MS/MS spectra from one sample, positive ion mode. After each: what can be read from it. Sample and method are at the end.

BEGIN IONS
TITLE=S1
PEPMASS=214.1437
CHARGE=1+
168.1385 100 C10H18NO+ loss of CH2O2
214.1438 64 precursor
126.1278 47 C8H16N+ loss of C3H4O3
172.1334 35 C9H18NO2+ loss of C2H2O
150.1278 15 C10H16N+ loss of CH2O2 + H2O
84.9598 14
176.9389 13
86.0966 12 C5H12N+ loss of C6H8O3
204.9329 6
158.9274 6
70.0652 6 C4H8N+ loss of C7H12O3
88.0757 6 C4H10NO+ loss of C7H10O2
141.0005 5
END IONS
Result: Ion C11H20NO3+, likely [M+H]+ of C11H19NO3; structure open. Likely class: Carboxylic acids and derivatives. (p = 0.95). RT 3.9 min.
Ranked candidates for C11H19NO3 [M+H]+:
4-methyl-2-[[(Z)-4-oxopent-2-en-2-yl]amino]pentanoic acid, CC(=O)C=C(C)NC(CC(C)C)C(=O)O (30%)
CCC(C)C(NC(C)=CC(C)=O)C(=O)O (in silico) (3%)
none of these (67%)

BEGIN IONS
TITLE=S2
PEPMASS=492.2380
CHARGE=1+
71.0859 100 C5H11+
234.0433 98 C8H12NO5S+
216.0330 77 C8H10NO4S+
148.0429 74 C5H10NO2S+
105.0006 67 C3H5O2S+
260.1681 60 C13H26NO2S+
144.0116 58 C5H6NO2S+
417.2061 56 C19H33N2O6S+ loss of C2H5NO2
69.0703 55 C5H9+
363.1953 53 C16H31N2O5S+ loss of C5H7NO3
130.0323 45 C5H8NOS+
57.0704 45 C4H9+
116.0168 24 C4H6NOS+
129.0662 24 C5H9N2O2+
346.1683 17 C16H28NO5S+ loss of C5H10N2O3
113.0056 17 C5H5OS+
111.1171 11 C8H15+
113.1325 10 C8H17+
END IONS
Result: Ion C21H38N3O8S+, likely [M+H]+ of C21H37N3O8S; structure open. Likely class: Carboxylic acids and derivatives. (p = 0.99). RT 4.3 min.
Ranked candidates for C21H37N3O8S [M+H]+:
CCCCC(CC)COC(=O)CCSCC(NC(=O)CCC(N)C(=O)O)C(=O)NCC(=O)O (in silico) (13%)
CCCCCCCCOC(=O)CCSCC(NC(=O)CCC(N)C(=O)O)C(=O)NCC(=O)O (in silico) (4%)
none of these (83%)

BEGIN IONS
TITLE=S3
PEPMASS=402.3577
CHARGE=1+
283.2631 100 C18H35O2+ loss of C5H13NO2
402.3584 17 precursor
284.2680 12
293.2251 4
159.0660 3
END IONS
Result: Composition C23H48NO4+; not identified further. (p = 0.95). RT 6.4 min.

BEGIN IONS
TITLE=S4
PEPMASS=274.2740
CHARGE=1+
274.2742 100 precursor
106.0862 12
151.9411 10
88.0758 9
256.2635 4 C16H34NO+ loss of H2O
57.0703 3 C4H9+
251.8676 2
133.9296 2
248.2999 2
163.8506 2
198.9117 2
70.0471 2
END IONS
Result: Composition C16H36NO2+; not identified further. Likely class: Fatty Acyls. (p = 0.99). RT 8.6 min.

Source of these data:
Organism or sample type: Mus musculus
MS platform: Q Exactive
Extract: methanol-water (1:1)
Method: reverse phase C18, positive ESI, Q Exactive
Material: liver
Project: ABX 3D Mouse Plates 1-16
